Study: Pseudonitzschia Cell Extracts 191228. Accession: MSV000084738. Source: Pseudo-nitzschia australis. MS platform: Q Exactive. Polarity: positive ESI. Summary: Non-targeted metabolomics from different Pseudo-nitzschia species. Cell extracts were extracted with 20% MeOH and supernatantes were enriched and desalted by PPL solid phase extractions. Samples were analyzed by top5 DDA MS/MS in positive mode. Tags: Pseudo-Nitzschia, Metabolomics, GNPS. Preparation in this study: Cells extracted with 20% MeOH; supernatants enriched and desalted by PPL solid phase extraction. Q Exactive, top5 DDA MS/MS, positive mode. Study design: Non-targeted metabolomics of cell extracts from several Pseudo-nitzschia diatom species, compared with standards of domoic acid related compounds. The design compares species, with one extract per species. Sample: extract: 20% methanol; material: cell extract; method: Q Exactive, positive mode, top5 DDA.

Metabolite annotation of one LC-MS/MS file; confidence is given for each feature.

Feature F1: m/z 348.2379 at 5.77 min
{"ions": [[81.071, 19, "C6H9+"], [85.065, 52, "C5H9O+"], [93.070, 21, "C7H9+"], [95.050, 14, "C6H7O+"], [95.086, 40, "C7H11+"], [97.065, 18, "C6H9O+"], [107.086, 19, "C8H11+"], [109.065, 26, "C7H9O+"], [111.044, 16, "C6H7O2+"], [111.081, 18, "C7H11O+"], [113.060, 27, "C6H9O2+"], [121.065, 20, "C8H9O+"], [121.101, 18, "C9H13+"], [123.081, 54, "C8H11O+"], [131.086, 13, "C10H11+"], [133.102, 15, "C10H13+"], [137.096, 20, "C9H13O+"], [143.070, 13, "C7H11O3+"], [145.086, 23, "C7H13O3+"], [149.096, 16, "C10H13O+"], [151.075, 32, "C9H11O2+"], [151.111, 16, "C10H15O+"], [161.096, 19, "C11H13O+"], [163.074, 13], [167.107, 71, "C10H15O2+"], [179.107, 31, "C11H15O2+"], [185.117, 18, "C10H17O3+"], [199.147, 17], [217.159, 25, "C15H21O+"], [245.154, 50, "C16H21O2+"], [263.164, 100, "C16H23O3+"], [266.078, 22], [277.179, 27], [283.085, 21], [284.089, 42], [295.190, 31, "C17H27O4+"]]}
ID: Ion C17H34NO6+, likely [M+NH4]+ of C17H30O6; structure open. (p = 0.95)

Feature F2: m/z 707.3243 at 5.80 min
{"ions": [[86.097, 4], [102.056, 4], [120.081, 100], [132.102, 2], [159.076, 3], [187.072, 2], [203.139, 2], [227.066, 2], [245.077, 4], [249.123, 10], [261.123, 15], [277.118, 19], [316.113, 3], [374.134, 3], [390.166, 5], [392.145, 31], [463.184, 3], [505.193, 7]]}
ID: Not annotated.

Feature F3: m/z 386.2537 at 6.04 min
{"ions": [[79.055, 47, "C6H7+"], [81.070, 47, "C6H9+"], [91.055, 68, "C7H7+"], [93.070, 54, "C7H9+"], [95.086, 31, "C7H11+"], [105.070, 39, "C8H9+"], [107.049, 26, "C7H7O+"], [107.086, 49, "C8H11+"], [109.065, 49, "C7H9O+"], [117.070, 85, "C9H9+"], [119.086, 54, "C9H11+"], [121.101, 30, "C9H13+"], [129.070, 37, "C10H9+"], [131.086, 81, "C10H11+"], [133.101, 45, "C10H13+"], [135.080, 36, "C9H11O+"], [137.096, 100, "C9H13O+"], [143.086, 32, "C11H11+"], [145.101, 31, "C11H13+"], [147.080, 39, "C10H11O+"], [149.096, 40, "C10H13O+"], [155.085, 28, "C12H11+"], [157.101, 37, "C12H13+"], [159.081, 42, "C11H11O+"], [161.096, 51, "C11H13O+"], [169.101, 34, "C13H13+"], [171.117, 29, "C13H15+"], [177.091, 28, "C11H13O2+"], [181.101, 22, "C14H13+"], [183.117, 33, "C14H15+"], [195.117, 26, "C15H15+"], [199.112, 23, "C14H15O+"], [201.127, 27, "C14H17O+"], [213.127, 29], [297.185, 50, "C20H25O2+"], [315.195, 49, "C20H27O3+"]]}
ID: Ion C20H36NO6+, likely [M+NH4]+ of C20H32O6; structure open. (p = 1.00)

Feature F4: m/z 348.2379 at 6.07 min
{"ions": [[79.055, 13, "C6H7+"], [81.071, 22, "C6H9+"], [93.070, 21, "C7H9+"], [95.050, 9, "C6H7O+"], [95.086, 34, "C7H11+"], [97.065, 20, "C6H9O+"], [101.060, 10, "C5H9O2+"], [105.070, 34, "C8H9+"], [107.050, 17, "C7H7O+"], [109.065, 19, "C7H9O+"], [111.044, 11, "C6H7O2+"], [111.081, 14, "C7H11O+"], [113.060, 15, "C6H9O2+"], [121.065, 14, "C8H9O+"], [123.081, 69, "C8H11O+"], [125.060, 9, "C7H9O2+"], [131.086, 8, "C10H11+"], [133.101, 9, "C10H13+"], [135.080, 8, "C9H11O+"], [137.096, 18, "C9H13O+"], [141.090, 8, "C8H13O2+"], [143.070, 9, "C7H11O3+"], [145.086, 12, "C7H13O3+"], [151.075, 100, "C9H11O2+"], [153.091, 13, "C9H13O2+"], [155.107, 15, "C9H15O2+"], [161.097, 11, "C11H13O+"], [183.102, 50, "C10H15O3+"], [199.148, 15, "C15H19+"], [217.158, 21, "C15H21O+"], [245.155, 19, "C16H21O2+"], [249.185, 9, "C16H25O2+"], [263.165, 37, "C16H23O3+"], [277.181, 12, "C17H25O3+"], [281.175, 10, "C16H25O4+"], [295.189, 34]]}
ID: Ion C17H34NO6+, likely [M+NH4]+ of C17H30O6; structure open. (p = 0.97)

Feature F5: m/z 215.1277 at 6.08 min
{"ions": [[79.055, 12, "C6H7+"], [81.034, 8, "C5H5O+"], [81.071, 19, "C6H9+"], [83.086, 9, "C6H11+"], [85.029, 19, "C4H5O2+"], [91.055, 22, "C7H7+"], [93.070, 22, "C7H9+"], [95.049, 6, "C6H7O+"], [95.086, 25, "C7H11+"], [97.065, 15, "C6H9O+"], [97.102, 8, "C7H13+"], [99.045, 12, "C5H7O2+"], [99.081, 6, "C6H11O+"], [105.070, 19, "C8H9+"], [107.050, 12, "C7H7O+"], [107.086, 15, "C8H11+"], [109.102, 22, "C8H13+"], [111.081, 15, "C7H11O+"], [119.086, 40, "C9H11+"], [121.028, 8], [121.065, 24, "C8H9O+"], [121.101, 7, "C9H13+"], [123.081, 48, "C8H11O+"], [123.117, 6, "C9H15+"], [125.096, 10, "C8H13O+"], [133.101, 43, "C10H13+"], [137.096, 54, "C9H13O+"], [147.080, 16, "C10H11O+"], [151.112, 47, "C10H15O+"], [161.096, 13, "C11H13O+"], [165.091, 50, "C10H13O2+"], [169.123, 12, "C10H17O2+"], [179.106, 11, "C11H15O2+"], [183.101, 7, "C10H15O3+"], [197.153, 6], [215.127, 100, "precursor"]]}
ID: Ion C11H19O4+, likely [M+H]+ of C11H18O4; structure open. (p = 0.91)

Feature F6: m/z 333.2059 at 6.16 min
{"ions": [[79.055, 37, "C6H7+"], [81.070, 48, "C6H9+"], [91.055, 57, "C7H7+"], [93.070, 55, "C7H9+"], [95.086, 44, "C7H11+"], [105.070, 41, "C8H9+"], [107.050, 31], [107.086, 45, "C8H11+"], [109.065, 36, "C7H9O+"], [117.070, 60, "C9H9+"], [119.086, 45, "C9H11+"], [121.101, 29, "C9H13+"], [129.070, 31, "C10H9+"], [131.086, 82, "C10H11+"], [133.101, 35, "C10H13+"], [135.080, 39, "C9H11O+"], [143.086, 35, "C11H11+"], [145.101, 43, "C11H13+"], [147.080, 29], [149.096, 40, "C10H13O+"], [155.086, 24, "C12H11+"], [157.101, 40, "C12H13+"], [159.081, 31, "C11H11O+"], [159.117, 37, "C12H15+"], [161.096, 33, "C11H13O+"], [169.101, 37, "C13H13+"], [171.117, 34, "C13H15+"], [183.117, 38, "C14H15+"], [187.112, 25, "C13H15O+"], [195.117, 36], [197.132, 27, "C15H17+"], [213.127, 42], [279.174, 37, "C20H23O+"], [297.185, 100, "C20H25O2+"], [315.195, 69, "C20H27O3+"], [333.206, 68, "precursor"]]}
ID: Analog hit: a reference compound | CC12CC(O)C(O)CC1CCC1=C2CC(=O)C2(C)CC(=O)CC12 | [M+H]+ | delta +14.0157 | +CH2. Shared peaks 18, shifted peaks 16. Ion C20H29O4+, neutral C20H28O4. The scaffold is a hypothesis.

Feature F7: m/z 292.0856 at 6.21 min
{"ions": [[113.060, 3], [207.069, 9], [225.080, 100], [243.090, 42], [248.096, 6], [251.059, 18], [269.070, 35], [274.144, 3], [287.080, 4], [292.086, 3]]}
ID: Not annotated.

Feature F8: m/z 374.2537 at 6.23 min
{"ions": [[79.055, 30, "C6H7+"], [81.070, 31, "C6H9+"], [86.097, 15], [91.055, 25, "C7H7+"], [93.071, 31, "C7H9+"], [95.050, 21, "C6H7O+"], [95.086, 23, "C7H11+"], [105.071, 21, "C8H9+"], [107.086, 43, "C8H11+"], [109.066, 22, "C7H9O+"], [109.102, 16, "C8H13+"], [117.071, 23, "C9H9+"], [119.086, 39, "C9H11+"], [121.102, 18, "C9H13+"], [123.081, 48, "C8H11O+"], [129.070, 15, "C10H9+"], [131.086, 25, "C10H11+"], [135.080, 47, "C9H11O+"], [137.096, 100, "C9H13O+"], [139.076, 14, "C8H11O2+"], [143.086, 15, "C11H11+"], [145.102, 21, "C11H13+"], [147.080, 30, "C10H11O+"], [149.097, 19, "C10H13O+"], [151.076, 24, "C9H11O2+"], [153.091, 35, "C9H13O2+"], [157.102, 16, "C12H13+"], [161.097, 18, "C11H13O+"], [173.097, 17, "C12H13O+"], [225.081, 22], [251.059, 16], [253.159, 17], [269.071, 30], [271.168, 34], [289.179, 28], [328.191, 20]]}
ID: Ion C19H36NO6+, likely [M+NH4]+ of C19H32O6; structure open. (p = 0.97)

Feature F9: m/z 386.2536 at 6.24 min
{"ions": [[79.055, 41, "C6H7+"], [81.071, 45, "C6H9+"], [91.055, 58, "C7H7+"], [93.070, 46, "C7H9+"], [95.050, 21, "C6H7O+"], [95.086, 41, "C7H11+"], [105.070, 33, "C8H9+"], [107.086, 42, "C8H11+"], [109.065, 38, "C7H9O+"], [109.102, 23, "C8H13+"], [117.070, 71, "C9H9+"], [119.086, 48, "C9H11+"], [121.101, 25, "C9H13+"], [129.070, 29, "C10H9+"], [131.086, 63, "C10H11+"], [133.101, 52, "C10H13+"], [135.081, 30, "C9H11O+"], [137.096, 100, "C9H13O+"], [142.159, 49], [143.086, 26, "C11H11+"], [145.101, 36, "C11H13+"], [147.081, 30, "C10H11O+"], [149.096, 35, "C10H13O+"], [157.101, 30, "C12H13+"], [159.081, 29, "C11H11O+"], [159.117, 23, "C12H15+"], [161.096, 59, "C11H13O+"], [169.101, 31, "C13H13+"], [171.117, 25, "C13H15+"], [177.091, 23, "C11H13O2+"], [183.117, 22, "C14H15+"], [195.117, 25, "C15H15+"], [213.128, 28], [279.175, 21], [297.185, 55, "C20H25O2+"], [315.195, 50, "C20H27O3+"]]}
ID: The ion is C20H36NO6+. (p = 1.00)

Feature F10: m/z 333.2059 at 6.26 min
{"ions": [[79.055, 37, "C6H7+"], [81.071, 55, "C6H9+"], [91.055, 47, "C7H7+"], [93.070, 49, "C7H9+"], [95.086, 50, "C7H11+"], [97.065, 33, "C6H9O+"], [105.070, 40, "C8H9+"], [107.086, 44, "C8H11+"], [109.065, 38, "C7H9O+"], [117.070, 49, "C9H9+"], [119.086, 47, "C9H11+"], [129.070, 29, "C10H9+"], [131.086, 66, "C10H11+"], [133.101, 35, "C10H13+"], [135.081, 37, "C9H11O+"], [137.096, 34, "C9H13O+"], [143.086, 38, "C11H11+"], [145.101, 41, "C11H13+"], [147.081, 27, "C10H11O+"], [149.096, 36, "C10H13O+"], [157.101, 39, "C12H13+"], [159.117, 40, "C12H15+"], [161.096, 43, "C11H13O+"], [169.101, 33, "C13H13+"], [171.117, 28, "C13H15+"], [183.117, 36, "C14H15+"], [195.117, 30], [213.127, 42, "C15H17O+"], [225.080, 74], [243.090, 29], [251.059, 31], [269.070, 64], [279.174, 39, "C20H23O+"], [297.185, 100, "C20H25O2+"], [315.195, 65, "C20H27O3+"], [333.206, 75, "precursor"]]}
ID: The ion is C20H29O4+. (p = 1.00)

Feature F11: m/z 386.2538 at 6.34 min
{"ions": [[79.055, 47, "C6H7+"], [81.071, 41, "C6H9+"], [83.050, 34, "C5H7O+"], [91.055, 63, "C7H7+"], [93.070, 69, "C7H9+"], [95.086, 42, "C7H11+"], [105.070, 40, "C8H9+"], [107.086, 41, "C8H11+"], [109.065, 37, "C7H9O+"], [117.070, 78, "C9H9+"], [119.086, 63, "C9H11+"], [121.101, 39, "C9H13+"], [123.081, 36, "C8H11O+"], [129.070, 37, "C10H9+"], [131.086, 76, "C10H11+"], [133.101, 61, "C10H13+"], [135.081, 34, "C9H11O+"], [137.096, 79, "C9H13O+"], [142.159, 100], [143.085, 42, "C11H11+"], [145.101, 43, "C11H13+"], [147.081, 38, "C10H11O+"], [149.096, 53, "C10H13O+"], [157.101, 35, "C12H13+"], [159.080, 37, "C11H11O+"], [159.117, 28, "C12H15+"], [161.096, 74, "C11H13O+"], [169.101, 44, "C13H13+"], [171.117, 34, "C13H15+"], [177.091, 40, "C11H13O2+"], [183.117, 26, "C14H15+"], [185.133, 35, "C14H17+"], [187.112, 31, "C13H15O+"], [213.128, 38], [297.185, 65, "C20H25O2+"], [315.196, 48, "C20H27O3+"]]}
ID: The ion is C20H36NO6+. (p = 1.00)

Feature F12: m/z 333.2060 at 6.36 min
{"ions": [[79.055, 50, "C6H7+"], [81.071, 54, "C6H9+"], [83.050, 26], [91.055, 51, "C7H7+"], [93.070, 63, "C7H9+"], [95.050, 26, "C6H7O+"], [95.086, 57, "C7H11+"], [105.070, 45, "C8H9+"], [107.050, 29, "C7H7O+"], [107.086, 46, "C8H11+"], [109.065, 34], [117.070, 55, "C9H9+"], [119.086, 51, "C9H11+"], [121.101, 29, "C9H13+"], [129.070, 29, "C10H9+"], [131.086, 66, "C10H11+"], [133.101, 37, "C10H13+"], [135.081, 37, "C9H11O+"], [137.096, 32], [143.086, 37, "C11H11+"], [145.101, 42, "C11H13+"], [147.081, 29, "C10H11O+"], [149.096, 36, "C10H13O+"], [157.101, 35, "C12H13+"], [159.117, 31, "C12H15+"], [161.096, 40, "C11H13O+"], [169.101, 38, "C13H13+"], [171.117, 31], [183.117, 39], [195.117, 35], [213.128, 42], [269.070, 61], [279.174, 40, "C20H23O+"], [297.185, 91, "C20H25O2+"], [315.195, 63, "C20H27O3+"], [333.210, 100, "precursor"]]}
ID: Level 3: C20H28O4 | [M+H]+ | 5-[2-(furan-3-yl)ethyl]-8a-(hydroxymethyl)-5,6-dimethyl-3,4,4a,6,7,8-hexahydronaphthalene-1-carboxylic acid or isomer | CC1CCC2(CO)C(C(=O)O)=CCCC2C1(C)CCc1ccoc1 The spectrum does not separate it from 5-[2-(furan-3-yl)ethyl]-8-hydroxy-5,6,8a-trimethyl-3,4,4a,6,7,8-hexahydronaphthalene-1-carboxylic acid (CC1CC(O)C2(C)C(C(=O)O)=CCCC2C1(C)CCc1ccoc1).

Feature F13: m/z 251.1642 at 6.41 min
{"ions": [[81.070, 8, "C6H9+"], [85.065, 17, "C5H9O+"], [91.055, 5, "C7H7+"], [93.070, 29, "C7H9+"], [95.086, 7, "C7H11+"], [99.045, 5, "C5H7O2+"], [99.081, 4, "C6H11O+"], [105.070, 10, "C8H9+"], [107.086, 11, "C8H11+"], [109.065, 9, "C7H9O+"], [111.081, 26, "C7H11O+"], [113.060, 8, "C6H9O2+"], [119.086, 5, "C9H11+"], [121.102, 6, "C9H13+"], [123.081, 20, "C8H11O+"], [123.117, 5, "C9H15+"], [125.096, 7, "C8H13O+"], [131.086, 5, "C10H11+"], [133.101, 34, "C10H13+"], [135.081, 12, "C9H11O+"], [137.097, 5, "C9H13O+"], [145.101, 6, "C11H13+"], [147.117, 6, "C11H15+"], [149.097, 8, "C10H13O+"], [151.112, 22, "C10H15O+"], [157.101, 8, "C12H13+"], [169.122, 73, "C10H17O2+"], [173.132, 8, "C13H17+"], [175.112, 17, "C12H15O+"], [181.122, 5, "C11H17O2+"], [191.143, 9, "C13H19O+"], [193.122, 9, "C12H17O2+"], [197.132, 6, "C15H17+"], [215.143, 12, "C15H19O+"], [233.154, 31, "C15H21O2+"], [251.164, 100, "precursor"]]}
ID: The ion is C15H23O3+. (p = 1.00)

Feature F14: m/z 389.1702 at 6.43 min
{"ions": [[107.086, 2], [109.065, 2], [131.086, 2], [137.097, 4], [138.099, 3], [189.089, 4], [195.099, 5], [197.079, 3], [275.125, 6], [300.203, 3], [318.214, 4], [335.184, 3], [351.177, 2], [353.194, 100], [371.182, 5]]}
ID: Not annotated.

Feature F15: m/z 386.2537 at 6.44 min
{"ions": [[79.055, 57, "C6H7+"], [81.071, 40, "C6H9+"], [83.050, 49, "C5H7O+"], [88.076, 66], [91.055, 85, "C7H7+"], [93.070, 74, "C7H9+"], [95.086, 47, "C7H11+"], [105.070, 43, "C8H9+"], [107.086, 47, "C8H11+"], [109.101, 34, "C8H13+"], [117.070, 96, "C9H9+"], [119.086, 69, "C9H11+"], [121.102, 48, "C9H13+"], [123.081, 32, "C8H11O+"], [129.070, 44, "C10H9+"], [131.086, 92, "C10H11+"], [133.101, 71, "C10H13+"], [135.081, 46, "C9H11O+"], [137.096, 100, "C9H13O+"], [142.159, 43], [143.086, 45, "C11H11+"], [145.101, 44, "C11H13+"], [147.081, 57, "C10H11O+"], [149.096, 71, "C10H13O+"], [157.101, 33, "C12H13+"], [159.080, 41, "C11H11O+"], [161.096, 71, "C11H13O+"], [169.101, 46, "C13H13+"], [171.117, 33, "C13H15+"], [177.091, 51, "C11H13O2+"], [185.132, 34, "C14H17+"], [195.117, 34, "C15H15+"], [213.128, 46], [297.185, 59, "C20H25O2+"], [315.195, 52, "C20H27O3+"], [386.254, 61, "precursor"]]}
ID: The ion is C20H36NO6+. (p = 1.00)

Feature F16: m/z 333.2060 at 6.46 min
{"ions": [[79.055, 41, "C6H7+"], [81.071, 45, "C6H9+"], [91.055, 44, "C7H7+"], [93.070, 58, "C7H9+"], [95.086, 50, "C7H11+"], [97.065, 37], [105.070, 46, "C8H9+"], [107.050, 29, "C7H7O+"], [107.086, 42, "C8H11+"], [109.065, 31], [117.070, 46, "C9H9+"], [119.086, 47, "C9H11+"], [121.101, 31, "C9H13+"], [123.081, 32], [129.070, 26, "C10H9+"], [131.086, 63, "C10H11+"], [133.101, 32, "C10H13+"], [135.081, 33, "C9H11O+"], [137.096, 28], [143.086, 33, "C11H11+"], [145.101, 42, "C11H13+"], [147.080, 31, "C10H11O+"], [149.096, 34, "C10H13O+"], [155.086, 27], [157.101, 36, "C12H13+"], [159.117, 31, "C12H15+"], [161.096, 32, "C11H13O+"], [169.101, 35, "C13H13+"], [171.117, 28], [183.117, 36], [195.117, 29], [213.127, 37], [279.175, 39, "C20H23O+"], [297.185, 100, "C20H25O2+"], [315.195, 67, "C20H27O3+"], [333.209, 92, "precursor"]]}
ID: Formula C20H28O4, ion [M+H]+. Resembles 5-[2-(furan-3-yl)ethyl]-8a-(hydroxymethyl)-5,6-dimethyl-3,4,4a,6,7,8-hexahydronaphthalene-1-carboxylic acid (C(=O)(O)C1=CCCC2C1(CO)CCC(C)C2(C)CCc1ccoc1) but not peak for peak; possibly an isomer. The isomer 5-[2-(furan-3-yl)ethyl]-8-hydroxy-5,6,8a-trimethyl-3,4,4a,6,7,8-hexahydronaphthalene-1-carboxylic acid (CC1CC(O)C2(C)C(C(=O)O)=CCCC2C1(C)CCc1ccoc1) fits about as well.

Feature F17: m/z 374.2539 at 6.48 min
{"ions": [[79.055, 30, "C6H7+"], [81.070, 42, "C6H9+"], [91.055, 30, "C7H7+"], [93.070, 40, "C7H9+"], [95.050, 22, "C6H7O+"], [95.086, 45, "C7H11+"], [97.065, 22, "C6H9O+"], [105.070, 22, "C8H9+"], [107.086, 42, "C8H11+"], [109.065, 31, "C7H9O+"], [109.102, 21, "C8H13+"], [117.070, 24, "C9H9+"], [119.086, 42, "C9H11+"], [121.102, 16, "C9H13+"], [123.081, 57, "C8H11O+"], [125.096, 18, "C8H13O+"], [131.086, 31, "C10H11+"], [135.081, 47, "C9H11O+"], [137.096, 100, "C9H13O+"], [145.101, 24, "C11H13+"], [147.080, 33, "C10H11O+"], [151.076, 26, "C9H11O2+"], [153.091, 41, "C9H13O2+"], [157.102, 18, "C12H13+"], [159.117, 17, "C12H15+"], [161.096, 31, "C11H13O+"], [169.101, 16, "C13H13+"], [173.096, 28, "C12H13O+"], [185.118, 18, "C10H17O3+"], [187.112, 17, "C13H15O+"], [191.107, 17, "C12H15O2+"], [205.122, 16, "C13H17O2+"], [253.159, 28], [271.169, 33, "C18H23O2+"], [303.196, 34, "C19H27O3+"], [321.207, 50, "C19H29O4+"]]}
ID: Ion C19H36NO6+, likely [M+NH4]+ of C19H32O6; structure open. (p = 0.98)

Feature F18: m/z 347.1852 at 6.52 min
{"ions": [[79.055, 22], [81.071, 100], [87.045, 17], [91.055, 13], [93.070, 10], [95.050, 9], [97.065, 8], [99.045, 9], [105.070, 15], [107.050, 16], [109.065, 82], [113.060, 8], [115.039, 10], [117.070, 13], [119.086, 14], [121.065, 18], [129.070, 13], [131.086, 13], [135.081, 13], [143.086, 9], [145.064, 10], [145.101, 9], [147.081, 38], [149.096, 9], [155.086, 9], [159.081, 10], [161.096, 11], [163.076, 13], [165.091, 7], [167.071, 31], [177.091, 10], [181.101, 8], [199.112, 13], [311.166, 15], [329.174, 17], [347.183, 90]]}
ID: Not annotated.
